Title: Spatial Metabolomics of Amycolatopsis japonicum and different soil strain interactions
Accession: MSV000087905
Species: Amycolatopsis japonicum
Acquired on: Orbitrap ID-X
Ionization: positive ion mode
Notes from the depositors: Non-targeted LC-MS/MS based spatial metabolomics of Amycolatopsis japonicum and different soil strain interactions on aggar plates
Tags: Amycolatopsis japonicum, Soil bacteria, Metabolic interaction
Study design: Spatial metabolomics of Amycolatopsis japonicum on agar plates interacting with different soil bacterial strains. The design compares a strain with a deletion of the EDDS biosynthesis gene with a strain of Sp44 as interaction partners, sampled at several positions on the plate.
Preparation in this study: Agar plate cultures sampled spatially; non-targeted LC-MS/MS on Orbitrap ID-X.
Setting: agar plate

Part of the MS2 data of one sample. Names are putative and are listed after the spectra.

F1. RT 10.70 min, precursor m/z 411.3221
67.0539 7 C5H7+
69.0696 6 C5H9+
70.0649 35 C4H8N+
71.0852 3
81.0696 11 C6H9+
83.0602 14 C4H7N2+
83.0852 8 C6H11+
84.0441 36 C4H6NO+
95.0853 15 C7H11+
97.1010 6 C7H13+
101.0707 7 C4H9N2O+
102.0548 3
109.1010 9 C8H13+
111.1167 2
113.0708 31 C5H9N2O+
114.0548 10 C5H8NO2+
115.0864 15 C5H11N2O+
121.1010 3
123.1168 3
129.0657 36 C5H9N2O2+
130.0498 100 C5H8NO3+
135.1169 3
147.0764 29 C5H11N2O3+
159.0764 63 C6H11N2O3+
265.2531 5 C18H33O+
282.2804 2
F2. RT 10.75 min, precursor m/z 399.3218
69.0699 2
81.0699 4 C6H9+
83.0604 15 C4H7N2+
83.0855 3
84.0444 35 C4H6NO+
95.0856 6 C7H11+
97.1013 3
101.0710 6 C4H9N2O+
102.0551 2
109.1013 3
129.0661 36 C5H9N2O2+
130.0500 100 C5H8NO3+
147.0767 29 C5H11N2O3+
270.2801 6 C17H36NO+
F3. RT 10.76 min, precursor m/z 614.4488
87.0440 8 C4H7O2+
89.0596 100 C4H9O2+
103.0390 7 C4H7O3+
131.0703 3
133.0860 65 C6H13O3+
177.1125 14 C8H17O4+
221.1388 3
283.1761 2
327.2017 3
371.2277 3
415.2542 34 C18H39O10+
F4. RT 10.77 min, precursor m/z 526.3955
87.0440 7 C4H7O2+
89.0596 100 C4H9O2+
103.0389 13 C4H7O3+
131.0703 3
133.0859 69 C6H13O3+
177.1124 12 C8H17O4+
221.1386 3
239.1492 5 C10H23O6+
283.1758 5 C12H27O7+
327.2016 52 C14H31O8+
341.1807 6 C14H29O9+
F5. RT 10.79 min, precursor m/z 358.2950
67.0541 2 C5H7+
71.0854 2 C5H11+
74.0599 12 C3H8NO+
81.0698 3 C6H9+
83.0855 2 C6H11+
85.0284 2
95.0855 7 C7H11+
102.0549 15 C4H8NO2+
103.0389 25
109.1011 2 C8H13+
120.0656 100 C4H10NO3+
F6. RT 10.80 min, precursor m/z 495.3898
87.0439 4
89.0595 100 C4H9O2+
133.0859 52 C6H13O3+
177.1127 9 C8H17O4+
239.1500 2
283.1763 4
327.2021 12 C14H31O8+
F7. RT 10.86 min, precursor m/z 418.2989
74.0236 34 C2H4NO2+
75.0262 25 C3H7S+
102.0550 6 C4H8NO2+
148.0424 2
149.0268 19 C5H9O3S+
166.0533 100 C5H12NO3S+
308.2953 8 C20H38NO+
354.3001 44 C21H40NO3+ (CH4OS lost)
F8. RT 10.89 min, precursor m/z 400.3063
67.0541 3
69.0697 3
71.0854 2
81.0697 5 C6H9+
83.0854 4 C6H11+
84.0442 57 C4H6NO+
95.0854 7 C7H11+
97.1011 3 C7H13+
102.0548 28 C4H8NO2+
109.1011 4 C8H13+
130.0499 100 C5H8NO3+
148.0605 91 C5H10NO4+
F9. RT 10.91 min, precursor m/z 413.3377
73.0759 3
84.0443 5 C4H6NO+
97.0760 4 C5H9N2+
98.0600 6 C5H8NO+
101.0709 23 C4H9N2O+
115.0866 19 C5H11N2O+
130.0500 4 C5H8NO3+
143.0816 31 C6H11N2O2+
144.0655 48 C6H10NO3+
161.0920 100 C6H13N2O3+
335.3059 3
353.3162 7 C21H41N2O2+ (C2H4O2 lost)
F10. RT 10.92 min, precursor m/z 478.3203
69.0696 10 C5H9+
71.0854 17 C5H11+
73.0283 6 C3H5O2+
81.0697 29 C6H9+
82.9957 3
83.0854 18 C6H11+
85.1009 12 C6H13+
87.0442 4 C4H7O2+
88.0391 89 C3H6NO2+
89.0595 21
95.0854 36 C7H11+
97.1009 27 C7H13+
109.1011 21 C8H13+
111.1168 9 C8H15+
123.1168 19 C9H15+
133.0858 11
137.1319 6 C10H17+
149.0265 4 C5H9O3S+
166.0533 5 C5H12NO3S+
194.0485 17 C6H12NO4S+
212.0589 13 C6H14NO5S+
249.2585 4 C18H33+
267.2685 14 C18H35O+
308.2966 11
336.2914 7
354.3010 100 C21H40NO3+
382.3596 3
F11. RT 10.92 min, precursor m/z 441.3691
84.0805 64 C5H10N+
89.0595 2
126.0912 100 C7H12NO+
143.1180 3
189.1235 46 C8H17N2O3+
F12. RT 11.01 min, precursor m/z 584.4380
87.0440 12 C4H7O2+
89.0596 100 C4H9O2+
103.0389 26 C4H7O3+
131.0704 4 C6H11O3+
133.0860 63 C6H13O3+
147.0653 2
175.0967 2
177.1124 15 C8H17O4+
221.1387 3
283.1758 5 C12H27O7+
327.2018 4 C14H31O8+
371.2277 38 C16H35O9+
385.2071 9 C16H33O10+
F13. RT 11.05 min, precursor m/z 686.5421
87.0439 9 C4H7O2+
89.0595 100 C4H9O2+
131.0702 3
133.0859 72 C6H13O3+
177.1123 17 C8H17O4+
221.1386 4 C10H21O5+
327.2027 2
371.2280 3
415.2560 3
459.2814 39 C20H43O11+
686.5430 24 C35H76NO11+ precursor
F14. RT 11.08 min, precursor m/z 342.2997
67.0540 5 C5H7+
72.0806 100 C4H10N+
81.0697 9 C6H9+
86.0598 35 C4H8NO+
95.0853 6 C7H11+
104.0703 18 C4H10NO2+
118.0860 40 C5H12NO2+
134.0938 5
F15. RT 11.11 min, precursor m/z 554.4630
87.0439 6 C4H7O2+
89.0595 100
90.0630 2
133.0858 68
177.1123 15
221.1386 3
239.1491 5 C10H23O6+
255.2315 2
283.1755 6 C12H27O7+
327.2016 82 C14H31O8+
554.4623 15 C29H64NO8+ precursor
F16. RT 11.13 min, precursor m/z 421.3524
89.0593 100
133.0857 48
151.0964 5 C6H15O4+
177.1122 6
195.1227 5 C8H19O5+
239.1491 25 C10H23O6+
376.2608 2
F17. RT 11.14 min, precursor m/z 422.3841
87.0438 2
89.0594 87
90.0629 7
107.0699 3
133.0858 43
134.0893 5
151.0964 7 C6H15O4+
177.1123 8
195.1227 100 C8H19O5+
239.1493 5
240.1529 4
F18. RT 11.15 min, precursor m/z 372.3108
62.9816 14
67.0543 2
73.0285 2
74.0599 18 C3H8NO+
81.0698 3
83.0851 3
85.1009 2
89.0595 8
95.0855 5 C7H11+
102.0548 21 C4H8NO2+
103.0389 24 C4H7O3+
120.0655 100 C4H10NO3+
120.0808 40 C8H10N+
133.0860 2
331.2232 18
F19. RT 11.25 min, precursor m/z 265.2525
55.0542 100 C4H7+
57.0336 5 C3H5O+
57.0698 42 C4H9+
67.0541 52 C5H7+
69.0697 100 C5H9+
71.0854 10 C5H11+
79.0540 21 C6H7+
81.0698 75 C6H9+
83.0854 69 C6H11+
91.0544 4 C7H7+
93.0698 34 C7H9+
95.0855 76 C7H11+
97.0647 13 C6H9O+
97.1011 54 C7H13+
99.0803 5 C6H11O+
107.0855 19 C8H11+
109.1012 35 C8H13+
111.0803 16 C7H11O+
111.1170 14 C8H15+
121.1012 33 C9H13+
123.1169 11 C9H15+
125.0962 5 C8H13O+
135.1171 28 C10H15+
149.1327 16 C11H17+
151.1487 4 C11H19+
163.1488 7 C12H19+
247.2426 10 C18H31+ (H2O lost)
265.2534 13 C18H33O+ precursor
F20. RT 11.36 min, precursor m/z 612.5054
87.0437 10 C4H7O2+
89.0593 100
131.0698 2
133.0856 67
177.1120 15
221.1384 4
239.1489 2
265.1642 2
283.1750 6 C12H27O7+
327.2015 6 C14H31O8+
371.2274 67 C16H35O9+
612.5062 22 C32H70NO9+ precursor
F21. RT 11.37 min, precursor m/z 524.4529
87.0438 5 C4H7O2+
89.0594 75
133.0858 51
177.1122 12
195.1225 5 C8H19O5+
239.1489 5 C10H23O6+
252.2687 2
283.1755 100 C12H27O7+
365.3523 2
524.4528 11 C28H62NO7+ precursor
F22. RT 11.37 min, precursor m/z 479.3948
89.0595 100
133.0859 51
177.1126 9
195.1231 4 C8H19O5+
239.1495 6 C10H23O6+
283.1761 20 C12H27O7+

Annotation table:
F1 (411.3221): Likely formula C23H42N2O4 ([M+H]+, ion C23H43N2O4+). Class: Carboxylic acids and derivatives.
F2 (399.3218): Likely formula C22H42N2O4 ([M+H]+, ion C22H43N2O4+).
Ranked candidates for C22H42N2O4 [M+H]+: 5-amino-2-(heptadecanoylamino)-5-oxopentanoic acid, CCCCCCCCCCCCCCCCC(=O)NC(CCC(N)=O)C(=O)O (in silico), p=12%; something else, p=88%
F3 (614.4488): Likely formula C30H60O11 ([M+NH4]+, ion C30H64NO11+). Class: Carboxylic acids and derivatives.
Ranked candidates for C30H60O11 [M+NH4]+: CCCCCCCCCCCOCCOCCOCCOCCOCCOCCOCCOCCOCCC(=O)O (in silico), p=11%; CCCCCCCCCCCC(=O)OCCOCCOCCOCCOCCOCCOCCOCCOCCO, p=6%; CCCCCCCCCCCOCCOCCOCCOCCOCCOCCOCCOCCOCC(=O)OC (in silico), p=6%; something else, p=77%
F4 (526.3955): Likely formula C26H52O9 ([M+NH4]+, ion C26H56NO9+).
F5 (358.2950): Formula C20H39NO4, ion [M+H]+. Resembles Thr-C16:0 (CCCCCCCCCCCCCCCC(=O)NC(C(=O)O)C(C)O) but not peak for peak; possibly an isomer. Could also be CCCCCCCCCCCCCCCC(=O)NC(CCO)C(=O)O.
F6 (495.3898): Likely formula C26H54O8 ([M+H]+, ion C26H55O8+).
Ranked candidates for C26H54O8 [M+H]+: Dodecylheptaglycol, CCCCCCCCCCCCOCCOCCOCCOCCOCCOCCOCCO, p=45%; CCCCCCCC(CCCC)OCCOCCOCCOCCOCCOCCOCCO, p=4%; CCCCCCCCCCC(C)OCCOCCOCCOCCOCCOCCOCCO (in silico), p=3%; something else, p=48%
F7 (418.2989): Likely formula C22H43NO4S ([M+H]+, ion C22H44NO4S+). Class: Carboxylic acids and derivatives.
F8 (400.3063): [M+H]+ of C22H41NO5; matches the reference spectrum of O=C(O)C(CCC(=O)O)NC(=O)CCCCCCCCCCCCCCCC. Chain, branch and double-bond positions are not determined.
F9 (413.3377): Likely formula C23H44N2O4 ([M+H]+, ion C23H45N2O4+). Class: Carboxylic acids and derivatives.
F10 (478.3203): Likely formula C24H47NO6S ([M+H]+, ion C24H48NO6S+). Class: Carboxylic acids and derivatives.
F11 (441.3691): Likely formula C25H48N2O4 ([M+H]+, ion C25H49N2O4+). Class: Carboxylic acids and derivatives.
Ranked candidates for C25H48N2O4 [M+H]+: CCCCCCCCCCCCCCCCC(=O)NC(CCCCNC(C)=O)C(=O)O (in silico), p=11%; CCCCCCCCCCCCCCCCC(=O)NCCCCC(NC(C)=O)C(=O)O (in silico), p=5%; something else, p=84%
F12 (584.4380): Likely formula C29H58O10 ([M+NH4]+, ion C29H62NO10+).
Ranked candidates for C29H58O10 [M+NH4]+: CCCCCCCCCCCCC(=O)OCCOCCOCCOCCOCCOCCOCCOCCO (in silico), p=11%; something else, p=89%
F13 (686.5421): Likely formula C35H72O11 ([M+NH4]+, ion C35H76NO11+).
Ranked candidates for C35H72O11 [M+NH4]+: CCCCCCCCCCCCCCCOCCOCCOCCOCCOCCOCCOCCOCCOCCOCCO, p=33%; CCCCCCCCCCCCCC(C)OCCOCCOCCOCCOCCOCCOCCOCCOCCOCCO (in silico), p=4%; something else, p=63%
F14 (342.2997): Level 3: related to the [M+H]+ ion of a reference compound, CCCCCCCCCCCCCCCC(=O)NC(C(=O)O)C(C)C, with -CH2 (-14.0157 Da). 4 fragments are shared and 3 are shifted. So [M+H]+ of C20H39NO3. Likely change: one CH2 fewer (demethylated form or lower homolog). Treat the relationship as a lead only.
F15 (554.4630): Likely formula C29H60O8 ([M+NH4]+, ion C29H64NO8+).
Ranked candidates for C29H60O8 [M+NH4]+: CCCCCCCCCCCCCCCOCCOCCOCCOCCOCCOCCOCCO, p=24%; CCCCCCCCCCCCCC(C)OCCOCCOCCOCCOCCOCCOCCO (in silico), p=6%; something else, p=70%
F16 (421.3524): Likely formula C23H48O6 ([M+H]+, ion C23H49O6+). Class: Organooxygen compounds.
Ranked candidates for C23H48O6 [M+H]+: 2-[2-[2-[2-(2-tridecoxyethoxy)ethoxy]ethoxy]ethoxy]ethanol, CCCCCCCCCCCCCOCCOCCOCCOCCOCCO, p=16%; CCCCCCCCCCCC(C)OCCOCCOCCOCCOCCO (in silico), p=8%; something else, p=76%
F17 (422.3841): Likely formula C23H48O5 ([M+NH4]+, ion C23H52NO5+).
Ranked candidates for C23H48O5 [M+NH4]+: 2-[2-[2-(2-pentadecoxyethoxy)ethoxy]ethoxy]ethanol, CCCCCCCCCCCCCCCOCCOCCOCCOCCO, p=48%; something else, p=52%
F18 (372.3108): Ion formula C21H42NO4+; adduct and structure open. Class: Carboxylic acids and derivatives.
F19 (265.2525): Lipid FA 18:1 (C18H34O2, [M+H-H2O]+), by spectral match. Double-bond position and branching are not determined.
F20 (612.5054): Likely formula C32H66O9 ([M+NH4]+, ion C32H70NO9+).
Ranked candidates for C32H66O9 [M+NH4]+: CCCCCCCCCCCCCCCCOCCOCCOCCOCCOCCOCCOCCOCCO, p=49%; CCCCCCCCCCCCCCC(C)OCCOCCOCCOCCOCCOCCOCCOCCO (in silico), p=3%; something else, p=48%
F21 (524.4529): Likely formula C28H58O7 ([M+NH4]+, ion C28H62NO7+).
Ranked candidates for C28H58O7 [M+NH4]+: CCCCCCCCCCCCCCCCOCCOCCOCCOCCOCCOCCO, p=45%; CCCCCCCCCCCCCCC(C)OCCOCCOCCOCCOCCOCCO (in silico), p=4%; something else, p=51%
F22 (479.3948): Likely formula C26H54O7 ([M+H]+, ion C26H55O7+).
Ranked candidates for C26H54O7 [M+H]+: 3,6,9,12,15,18-Hexaoxadotriacontan-1-ol, CCCCCCCCCCCCCCOCCOCCOCCOCCOCCOCCO, p=29%; CCCCCCCCCCCCC(C)OCCOCCOCCOCCOCCOCCO (in silico), p=5%; something else, p=66%
